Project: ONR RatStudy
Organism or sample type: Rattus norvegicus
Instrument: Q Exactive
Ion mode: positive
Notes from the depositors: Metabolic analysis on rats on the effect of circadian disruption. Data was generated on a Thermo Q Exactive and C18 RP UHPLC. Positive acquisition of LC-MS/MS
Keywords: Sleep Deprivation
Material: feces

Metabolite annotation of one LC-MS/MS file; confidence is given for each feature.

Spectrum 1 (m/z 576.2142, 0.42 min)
- high: 127.0391 [C6H7O3+]
- mid: 81.0337 [C5H5O+]	85.0286 [C4H5O2+]	97.0285 [C5H5O2+]	109.0286 [C6H5O2+]	145.0497 [C6H9O4+]	199.0600 [C9H11O5+]
- low: 69.0340 [C4H5O+]	99.0442 [C5H7O2+]	217.0710 [C9H13O6+]
-> Ion C21H38NO17+, likely [M+NH4]+ of C21H34O17; structure open. Estimated probability 0.97.

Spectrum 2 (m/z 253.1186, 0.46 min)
- high: 136.0759 [C8H10NO+ (C4H7NO3 lost)]	182.0815 [C9H12NO3+ (C3H5NO lost)]
- mid: 84.0810 [C5H10N+ (C7H7NO4 lost)]	118.0653 [C8H8N+ (C4H9NO4 lost)]	120.0810 [C8H10N+ (C4H7NO4 lost)]	161.0713 [C9H9N2O+ (C3H8O3 lost)]	165.0549 [C9H9O3+ (C3H8N2O lost)]	207.0770 [C10H11N2O3+ (C2H6O lost)]	208.0610 [C10H10NO4+ (C2H7N lost)]	253.1177 [precursor]
-> Ion C12H17N2O4+, likely [M+H]+ of C12H16N2O4; structure open. Estimated probability 0.89.
Chance of each structure for C12H16N2O4 [M+H]+: 30% CC(N)C(=O)NC(Cc1ccc(O)cc1)C(=O)O | 9% H-Beta-Ala-Tyr-OH, NCCC(=O)NC(Cc1ccc(O)cc1)C(=O)O | 6% CNCC(=O)NC(Cc1ccc(O)cc1)C(=O)O | 55% something else

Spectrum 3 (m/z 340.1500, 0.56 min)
- high: 131.0816 [C5H11N2O2+]	136.0758 [C8H10NO+]	182.0811 [C9H12NO3+ (C6H10N2O3 lost)]
- mid: 70.0654 [C4H8N+]	74.0604 [C3H8NO+]	84.0810 [C5H10N+]	120.0808 [C8H10N+]	159.0767 [C6H11N2O3+ (C9H11NO3 lost)]	165.0547 [C9H9O3+ (C6H13N3O3 lost)]	252.1679
-> Ion C15H22N3O6+, likely [M+H]+ of C15H21N3O6; structure open. Estimated probability 0.97.
Chance of each structure for C15H21N3O6 [M+H]+: 15% Ser-Ala-Tyr, CC(NC(=O)C(N)CO)C(=O)NC(Cc1ccc(O)cc1)C(=O)O | 85% something else

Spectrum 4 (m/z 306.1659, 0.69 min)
- high: 60.0449 [C2H6NO+]	86.0966 [C5H12N+]	132.1019 [C6H14NO2+ (C6H10N2O4 lost)]	147.0765 [C5H11N2O3+ (C7H13NO3 lost)]	175.0715 [C6H11N2O4+ (C6H13NO2 lost)]
- mid: 70.0657 [C4H8N+]	102.0551 [C4H8NO2+]	129.0658 [C5H9N2O2+ (C7H15NO4 lost)]	219.1342 [C9H19N2O4+ (C3H5NO2 lost)]	261.0867
-> Ion C12H24N3O6+, likely [M+H]+ of C12H23N3O6; structure open. Estimated probability 0.96.
Chance of each structure for C12H23N3O6 [M+H]+: 49% Ser-Ser-Leu, CC(C)CC(NC(=O)C(CO)NC(=O)C(N)CO)C(=O)O | 10% Ser-Ser-Ile, CCC(C)C(NC(=O)C(CO)NC(=O)C(N)CO)C(=O)O | 41% something else

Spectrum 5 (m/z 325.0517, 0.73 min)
- high: 162.0222 [C5H8NO3S+ (C5H9NO3S lost)]
- mid: 164.0380 [C5H10NO3S+ (C5H7NO3S lost)]
- low: 70.0655	84.0811	86.0965	116.0168 [C4H6NOS+]	122.0270 [C3H8NO2S+]	129.1027	262.1549	279.0471 [C9H15N2O4S2+ (CH2O2 lost)]
-> Level 3: C10H16N2O6S2 | [M+H]+ | N,N'-Diacetyl-L-cystine or isomer | CC(=O)NC(CSSCC(NC(C)=O)C(=O)O)C(=O)O. Belongs to Organic acids and derivatives > Carboxylic acids and derivatives.

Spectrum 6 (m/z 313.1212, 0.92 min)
- high: 136.0759 [C8H10NO+ (C6H11NO3S lost)]
- mid: 56.0500 [C3H6N+]	104.0530 [C4H10NS+]
- low: 70.0655 [C4H8N+]	72.0813 [C4H10N+]	84.0810 [C5H10N+]	86.0966 [C5H12N+]	110.0713	150.0583 [C5H12NO2S+ (C9H9NO2 lost)]	156.0767
-> Ion C14H21N2O4S+, likely [M+H]+ of C14H20N2O4S; structure open. Class: Carboxylic acids and derivatives. Estimated probability 0.96.
Chance of each structure for C14H20N2O4S [M+H]+: 9% Tyr-Met, CSCCC(NC(=O)C(N)Cc1ccc(O)cc1)C(=O)O | 9% Methionyl-tyrosine, CSCCC(N)C(=O)NC(Cc1ccc(O)cc1)C(=O)O | 82% something else

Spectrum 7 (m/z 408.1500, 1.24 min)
- high: 179.0340 [C9H7O4+]
- mid: 70.0655 [C4H8N+]	72.0810 [C4H10N+]	84.0810 [C5H10N+]	86.0965 [C5H12N+]	151.0390 [C8H7O3+]	178.0499 [C9H8NO3+]	182.0811 [C9H12NO3+]	238.0706	358.1129 [C15H20NO9+ (CH6O2 lost)]
-> Ion C16H26NO11+, likely [M+H]+ of C16H25NO11; structure open. Class: Organooxygen compounds. Estimated probability 0.93.
Chance of each structure for C16H25NO11 [M+H]+: 6% COC1(C(=O)O)CC(O)C(NC(C)=O)C(C(OC(C)=O)C(O)COC(C)=O)O1 (in silico) | 3% COC1(C(=O)O)CC(OC(C)=O)C(NC(C)=O)C(C(O)C(O)COC(C)=O)O1 | 3% COC(COC(C)=O)C(OC(C)=O)C1OC(O)(C(=O)O)CC(O)C1NC(C)=O (in silico) | 88% something else

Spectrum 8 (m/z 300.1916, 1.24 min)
- high: 70.0655 [C4H8N+]	72.0811 [C4H10N+]	84.0810 [C5H10N+]	86.0965 [C5H12N+]
- mid: 116.0707 [C5H10NO2+ (C9H16N2O2 lost)]	129.1021 [C6H13N2O+ (C8H13NO3 lost)]	141.1028 [C7H13N2O+ (C7H13NO3 lost)]	169.0981 [C8H13N2O2+ (C6H13NO2 lost)]	186.1241 [C8H16N3O2+ (C6H10O2 lost)]	229.1549 [C11H21N2O3+ (C3H5NO lost)]
-> Ion C14H26N3O4+, likely [M+H]+ of C14H25N3O4; structure open. Class: Carboxylic acids and derivatives. Estimated probability 0.95.
Chance of each structure for C14H25N3O4 [M+H]+: 17% Ala-Ile-Pro, CCC(C)C(NC(=O)C(C)N)C(=O)N1CCCC1C(=O)O | 7% Ile-Ala-Pro, CCC(C)C(N)C(=O)NC(C)C(=O)N1CCCC1C(=O)O | 6% Leu-Ala-Pro, CC(C)CC(N)C(=O)NC(C)C(=O)N1CCCC1C(=O)O | 70% something else

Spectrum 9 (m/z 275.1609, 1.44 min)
- high: 86.0966 [C5H12N+ (C7H11NO5 lost)]
- mid: 70.0655 [C4H8N+]	72.0811 [C4H10N+]	84.0810 [C5H10N+ (C7H13NO5 lost)]	120.0809 [C8H10N+ (C4H13NO5 lost)]	129.1023 [C6H13N2O+ (C6H10O4 lost)]	136.0752 [C8H10NO+ (C4H13NO4 lost)]	138.0551 [C7H8NO2+ (C5H15NO3 lost)]	162.0762 [C6H12NO4+ (C6H11NO lost)]	232.9292
-> Ion C12H23N2O5+, likely [M+H]+ of C12H22N2O5; structure open. Class: Carboxylic acids and derivatives. Estimated probability 0.95.

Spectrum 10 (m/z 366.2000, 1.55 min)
- high: 70.0655 [C4H8N+]	72.0811 [C4H10N+]	86.0967 [C5H12N+]	120.0809 [C8H10N+]	136.0757 [C8H10NO+]	138.0549 [C7H8NO2+]
- mid: 84.0809 [C5H10N+]	129.1025 [C6H13N2O+]	219.1490 [C13H19N2O+ (C5H9NO4 lost)]	249.1598 [C14H21N2O2+ (C4H7NO3 lost)]
-> Ion C18H28N3O5+, likely [M+H]+ of C18H27N3O5; structure open. Estimated probability 0.94.

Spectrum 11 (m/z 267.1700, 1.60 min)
- high: 267.1701 [precursor]
- mid: 86.0966 [C5H12N+ (C9H11NO3 lost)]	120.0809 [C8H10N+ (C6H13NO3 lost)]	123.0918 [C7H11N2+ (C7H12O3 lost)]	163.1232 [C10H15N2+ (C4H8O3 lost)]	190.0499
- low: 84.0810 [C5H10N+ (C9H13NO3 lost)]	129.1025 [C6H13N2O+ (C8H10O2 lost)]	221.1653 [C13H21N2O+ (CH2O2 lost)]	222.1716 [C13H22N2O+•]
-> Tentative composition C14H23N2O3+. Estimated probability 0.67.

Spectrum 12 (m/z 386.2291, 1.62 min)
- high: 386.2290 [precursor]
- mid: 110.0714 [C5H8N3+]	156.0770 [C6H10N3O2+]	340.2237 [C17H30N3O4+ (CH2O2 lost)]
- low: 70.0655 [C4H8N+]	72.0812 [C4H10N+]	86.0966 [C5H12N+]	95.0605 [C5H7N2+]	112.0870 [C5H10N3+]	229.1547 [C11H21N2O3+ (C7H11NO3 lost)]
-> Tentative composition C18H32N3O6+. Estimated probability 0.74.

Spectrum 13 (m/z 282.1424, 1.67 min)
- high: 282.1422 [precursor]
- mid: 86.0966 [C5H12N+ (C6H9N2NaO4 lost)]	120.0808 [C8H10N+ (C3H11N2NaO4 lost)]
- low: 70.0655 [C4H8N+]	72.0811 [C4H10N+]	84.0810 [C5H10N+ (C6H11N2NaO4 lost)]	89.0599 [C4H9O2+ (C7H12N3NaO2 lost)]	129.1025 [C6H13N2O+ (C5H8NNaO3 lost)]	134.0812 [C5H12NO3+ (C6H9N2NaO lost)]	241.0392
-> Ion C11H21N3NaO4+, likely [M+Na]+ of C11H21N3O4; structure open. Class: Carboxylic acids and derivatives. Another ion of the same compound would help confirm this. Estimated probability 0.92.

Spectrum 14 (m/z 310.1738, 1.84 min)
- high: 86.0966 [C5H12N+]	197.0897 [C7H14N2NaO3+ (C6H11NO lost)]	310.1732 [precursor]
- mid: 70.0655 [C4H8N+]	72.0811 [C4H10N+]	84.0809 [C5H10N+]	120.0809 [C8H10N+ (C5H15N2NaO4 lost)]	129.1023 [C6H13N2O+ (C7H12NNaO3 lost)]	211.0538
- low: 154.0841 [C6H13NNaO2+ (C7H12N2O2 lost)]
-> Ion C13H25N3NaO4+, likely [M+Na]+ of C13H25N3O4; structure open. Estimated probability 0.91.

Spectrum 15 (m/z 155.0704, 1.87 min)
- high: 81.0701 [C6H9+ (C2H2O3 lost)]	85.0650 [C5H9O+ (C3H2O2 lost)]	109.0649 [C7H9O+ (CH2O2 lost)]
- mid: 95.0492 [C6H7O+ (C2H4O2 lost)]	113.9638	127.0754 [C7H11O2+ (CO lost)]	137.0598 [C8H9O2+ (H2O lost)]	155.0704 [precursor]
- low: 67.0546 [C5H7+ (C3H4O3 lost)]	111.0442 [C6H7O2+ (C2H4O lost)]
-> The ion is C8H11O3+. Estimated probability 0.99.

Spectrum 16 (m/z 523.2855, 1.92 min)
- high: 70.0654 [C4H8N+]	72.0811 [C4H10N+]	86.0966 [C5H12N+]	523.2838 [precursor]
- mid: 84.0809 [C5H10N+]	110.0709 [C5H8N3+]	129.1023 [C6H13N2O+]	136.0758 [C8H10NO+]	395.2272
- low: 120.0806 [C8H10N+]
-> Ion C22H40N6NaO7+, likely [M+Na]+ of C22H40N6O7; structure open. Class: Polypeptides. Another ion of the same compound would help confirm this. Estimated probability 0.92.

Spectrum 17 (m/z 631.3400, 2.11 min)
- high: 86.0966 [C5H12N+]	216.0982
- mid: 60.0449 [C2H6NO+]	70.0655 [C4H8N+]	72.0811 [C4H10N+]	105.0659 [C3H9N2O2+]	181.0608 [C8H9N2O3+]	200.1396 [C9H18N3O2+]	228.1342 [C10H18N3O3+]
- low: 329.1824
-> Ion C26H47N8O10+, likely [M+H]+ of C26H46N8O10; structure open. Estimated probability 0.93.

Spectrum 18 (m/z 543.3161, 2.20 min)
- high: 70.0655 [C4H8N+]	86.0966 [C5H12N+]	200.1394 [C9H18N3O2+]	203.1026 [C8H15N2O4+]	228.1344 [C10H18N3O3+]
- mid: 72.0811 [C4H10N+]	129.1022 [C6H13N2O+]	229.1557 [C11H21N2O3+]	341.2173
- low: 183.1134 [C9H15N2O2+]
-> Ion C24H43N6O8+, likely [M+H]+ of C24H42N6O8; structure open. Class: Polypeptides. Estimated probability 0.98.

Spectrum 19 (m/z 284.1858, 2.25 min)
- high: 86.0966 [C5H12N+ (C10H14O4 lost)]	266.1751 [C15H24NO3+ (H2O lost)]
- mid: 70.0654 [C4H8N+]	72.0811 [C4H10N+]	84.0811 [C5H10N+]	120.0807 [C8H10N+ (C7H16O4 lost)]	214.0975	248.1657 [C15H22NO2+ (2 H2O lost)]	267.1793	284.1857 [precursor]
-> The ion is C15H26NO4+. Estimated probability 1.00.

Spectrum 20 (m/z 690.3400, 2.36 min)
- high: 213.1234 [C10H17N2O3+]
- mid: 70.0655 [C4H8N+]
- low: 72.0812 [C4H10N+]	86.0966 [C5H12N+]	116.0706 [C5H10NO2+]	146.0635	182.0809	214.1271	217.1003	245.0955
-> The ion is C30H52N5O11S+. Estimated probability 0.91.

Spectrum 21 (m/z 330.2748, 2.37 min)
- high: 86.0966 [C5H12N+]	116.1071 [C6H14NO+]	133.1336 [C6H17N2O+ (C11H19NO2 lost)]	330.2750 [precursor]
- mid: 98.0965 [C6H12N+]	170.1541 [C10H20NO+ (C7H16N2O2 lost)]
- low: 70.0655 [C4H8N+]	72.0811 [C4H10N+]	198.1493 [C11H20NO2+ (C6H16N2O lost)]	231.1385
-> Ion C17H36N3O3+, likely [M+H]+ of C17H35N3O3; structure open. Class: Carboxylic acids and derivatives. Estimated probability 0.95.

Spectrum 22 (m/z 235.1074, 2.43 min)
- high: 217.0963 [C12H13N2O2+ (H2O lost)]	235.1084 [precursor]
- mid: 109.1013 [C8H13+ (C4H2N2O3 lost)]	111.0443 [C6H7O2+ (C6H8N2O lost)]	180.0801	181.0859 [C10H13O3+ (C2H2N2 lost)]	191.0816 [C10H11N2O2+ (C2H4O lost)]	199.0964	203.0826 [C11H11N2O2+ (CH4O lost)]	212.0883
-> The ion is C12H15N2O3+. Estimated probability 0.93.

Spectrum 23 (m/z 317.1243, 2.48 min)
- high: 299.1133 [C15H15N4O3+ (H2O lost)]
- mid: 228.1133 [C13H14N3O+ (C2H3NO3 lost)]	300.1164
- low: 159.0918 [C10H11N2+ (C5H6N2O4 lost)]	198.1026 [C12H12N3+ (C3H5NO4 lost)]	214.0975 [C12H12N3O+ (C3H5NO3 lost)]	268.0949	274.1184 [C14H16N3O3+ (HNCO lost)]	285.0978 [C14H13N4O3+ (CH4O lost)]	317.1234 [precursor]
-> Ion C15H17N4O4+, likely [M+H]+ of C15H16N4O4; structure open. Estimated probability 0.94.

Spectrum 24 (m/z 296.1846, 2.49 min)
- high: 149.0962 [C10H13O+ (C6H13NO3 lost)]
- mid: 74.0239 [C2H4NO2+]	278.1747 [C16H24NO3+ (H2O lost)]
- low: 81.0701	89.0597	150.0996	189.1270 [C13H17O+ (C3H9NO3 lost)]	205.1588 [C14H21O+ (C2H5NO3 lost)]	232.9279	261.1482
-> The ion is C16H26NO4+. Estimated probability 0.99.

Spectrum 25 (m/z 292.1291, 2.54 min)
- high: 166.0864 [C9H12NO2+ (C5H6N2O2 lost)]
- mid: 274.1184 [C14H16N3O3+ (H2O lost)]	275.0889
- low: 70.0655 [C4H8N+]	84.0809 [C5H10N+]	86.0965 [C5H12N+]	126.0915 [C7H12NO+ (C7H6N2O3 lost)]	167.0900	178.0615 [C8H8N3O2+ (C6H10O2 lost)]	228.1132 [C13H14N3O+ (CH2O2 + H2O lost)]
-> Ion C14H18N3O4+, likely [M+H]+ of C14H17N3O4; structure open. Estimated probability 0.86.

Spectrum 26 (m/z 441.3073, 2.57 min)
- high: 70.0655 [C4H8N+]	229.1548 [C11H21N2O3+]
- mid: 72.0811 [C4H10N+]	86.0966 [C5H12N+]	120.0809 [C8H10N+]
- low: 84.0808 [C5H10N+]	166.0864 [C9H12NO2+]	185.1650 [C10H21N2O+]	230.1581	231.1127 [C13H15N2O2+]
-> Ion C22H41N4O5+, likely [M+H]+ of C22H40N4O5; structure open. Estimated probability 0.99.

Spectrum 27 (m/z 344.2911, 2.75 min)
- high: 86.0966 [C5H12N+]	116.1071 [C6H14NO+]	133.1336 [C6H17N2O+]	344.2912 [precursor]
- mid: 98.0965 [C6H12N+]	184.1698 [C11H22NO+ (C7H16N2O2 lost)]
- low: 115.1230 [C6H15N2+]	117.1105	134.1372	212.1646 [C12H22NO2+ (C6H16N2O lost)]
-> Ion C18H38N3O3+, likely [M+H]+ of C18H37N3O3; structure open. Class: Carboxylic acids and derivatives. Estimated probability 0.92.

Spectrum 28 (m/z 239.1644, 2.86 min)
- high: 67.0546 [C5H7+ (C9H16O3 lost)]	69.0702 [C5H9+ (C9H14O3 lost)]	87.0442 [C4H7O2+ (C10H16O lost)]	95.0855 [C7H11+ (C7H12O3 lost)]	109.1012 [C8H13+ (C6H10O3 lost)]	119.0857 [C9H11+ (C5H12O3 lost)]	123.0805 [C8H11O+ (C6H12O2 lost)]	180.1382	193.1590 [C13H21O+ (CH2O2 lost)]	221.1538 [C14H21O2+ (H2O lost)]
-> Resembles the [M+H]+ spectrum of 1-methyl-4-(6-methylhept-5-en-2-yl)-2,3-dioxabicyclo[2.2.2]oct-5-ene (CC(C)=CCCC(C)C12C=CC(C)(CC1)OO2, m/z 237.1849); the precursor differs by +O -CH2. That gives C14H22O3 ([M+H]+). The scaffold is a hypothesis.

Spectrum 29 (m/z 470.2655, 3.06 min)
- high: 345.1813 [C19H25N2O4+ (C7H11NO lost)]	470.2652 [precursor]
- mid: 166.0864 [C9H12NO2+]	346.1845
- low: 55.0548 [C4H7+]	83.0857 [C6H11+]	126.0914 [C7H12NO+]	180.1020 [C10H14NO2+]	285.1596 [C17H21N2O2+ (C9H15NO3 lost)]	301.1541 [C17H21N2O3+ (C9H15NO2 lost)]
-> The ion is C26H36N3O5+. May be an in-source fragment. Estimated probability 0.91.

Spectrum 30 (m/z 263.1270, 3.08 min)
- high: 203.1067 [C13H15O2+ (C2H4O2 lost)]
- mid: 204.1103	217.1227 [C14H17O2+ (CH2O2 lost)]	245.1172 [C15H17O3+ (H2O lost)]
- low: 99.0442	189.0907 [C12H13O2+ (C3H6O2 lost)]	218.1265	227.1073 [C15H15O2+ (2 H2O lost)]	246.1207	263.1280 [precursor]
-> The ion is C15H19O4+. Estimated probability 1.00.

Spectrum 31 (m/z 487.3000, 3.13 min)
- high: 196.1081 [C9H14N3O2+]	487.3042 [precursor]
- mid: 178.0974 [C9H12N3O+]	345.1448 [C16H19N5O4+•]
- low: 70.0655 [C4H8N+]	86.0964 [C5H12N+]	95.0856 [C7H11+]	180.1017 [C10H14NO2+]	184.1075 [C8H14N3O2+]	397.3108
-> The ion is C25H39N6O4+. Estimated probability 0.92.

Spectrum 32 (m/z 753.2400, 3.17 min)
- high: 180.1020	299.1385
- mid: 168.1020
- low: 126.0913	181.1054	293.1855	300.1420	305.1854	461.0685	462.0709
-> No annotation.

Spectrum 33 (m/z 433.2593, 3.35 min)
- high: 81.0701 [C6H9+]	95.0857 [C7H11+]	109.1012 [C8H13+]	121.1013 [C9H13+]	397.2367 [C25H33O4+ (2 H2O lost)]	415.2480 [C25H35O5+ (H2O lost)]
- mid: 107.0856 [C8H11+]	119.0856 [C9H11+]	145.1015 [C11H13+]	159.1170 [C12H15+]
-> The ion is C25H37O6+. Estimated probability 0.98.

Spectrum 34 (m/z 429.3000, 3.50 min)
- high: 411.2897 [C27H39O3+ (H2O lost)]	429.3005 [precursor]
- mid: 81.0702	95.0856 [C7H11+]	107.0856 [C8H11+]	113.0962	145.1013 [C11H13+]	159.1171 [C12H15+]	365.2846 [C26H37O+ (CH2O2 + H2O lost)]	412.2934
-> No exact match. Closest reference: 3-alpha-7-beta-12-keto, CC(CCC(=O)O)C1CCC2C3C(O)CC4CC(O)CCC4(C)C3CC(=O)C12C ([M+H-2H2O]+ 371.2581), shifted by +58.0419 (+C3H6O). Ion formula C27H41O4+. Treat the relationship as a lead only.

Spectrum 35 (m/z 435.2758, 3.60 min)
- high: 107.0856 [C8H11+]	353.2486 [C24H33O2+ (CH6O4 lost)]	381.2424 [C25H33O3+ (3 H2O lost)]	399.2534 [C25H35O4+ (2 H2O lost)]	417.2649 [C25H37O5+ (H2O lost)]
- mid: 81.0701 [C6H9+]	85.0650	95.0856 [C7H11+]	145.1011 [C11H13+]	363.2324
-> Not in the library, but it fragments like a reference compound (COC(=O)CCC(C)C1CCC2C3C(=O)C(O)C4CC(O)CCC4(C)C3CCC12C) offset by +13.9793 = +O -H2. That gives C25H38O6 ([M+H]+). The scaffold is a hypothesis.

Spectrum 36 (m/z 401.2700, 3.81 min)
- high: 171.1169 [C13H15+]	365.2474 [C25H33O2+ (2 H2O lost)]	383.2589 [C25H35O3+ (H2O lost)]	401.2713 [precursor]
- mid: 95.0855 [C7H11+]	119.0855 [C9H11+]	169.1008 [C13H13+]	243.1382 [C16H19O2+ (C9H18O2 lost)]	261.1483	384.2625
-> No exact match. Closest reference: 9-acetyl-17-hydroxy-10,14-dimethyl-20-oxahexacyclo[11.9.0.0<2,10>.0<4,9>.0<14, 19>.0<19,21>]docosane, CC(=O)C12CCCCC1CC1C3CC4OC45CC(O)CCC5(C)C3CCC12C ([M+H-H2O]+ 369.2788), shifted by +31.9898 (+O2). Ion formula C25H37O4+. Treat the relationship as a lead only.

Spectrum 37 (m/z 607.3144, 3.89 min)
- high: 166.0864 [C9H12NO2+]	301.1541 [C17H21N2O3+]
- mid: 148.0758 [C9H10NO+]	291.1697 [C16H23N2O3+]	302.1579
- low: 136.1122 [C9H14N+]	167.0898	180.1021 [C10H14NO2+]	259.1802 [C16H23N2O+]	273.1600 [C16H21N2O2+]
-> The ion is C33H43N4O7+. Class: Tetrapyrroles and derivatives. Estimated probability 0.97.

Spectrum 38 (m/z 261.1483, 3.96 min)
- high: 147.0806 [C10H11O+ (C6H10O2 lost)]
- mid: 243.1381 [C16H19O2+ (H2O lost)]	261.1486 [precursor]
- low: 119.0856 [C9H11+ (C7H10O3 lost)]	121.0648	123.0804 [C8H11O+ (C8H10O2 lost)]	135.0806	148.0839	215.1434 [C15H19O+ (CH2O2 lost)]	225.1281
-> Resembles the [M+H]+ spectrum of 5-Methylmellein (Cc1ccc(O)c2c1CC(C)OC2=O, m/z 193.0859); the precursor differs by +C5H8. Likely C16H20O3, observed as [M+H]+. The link is tentative.
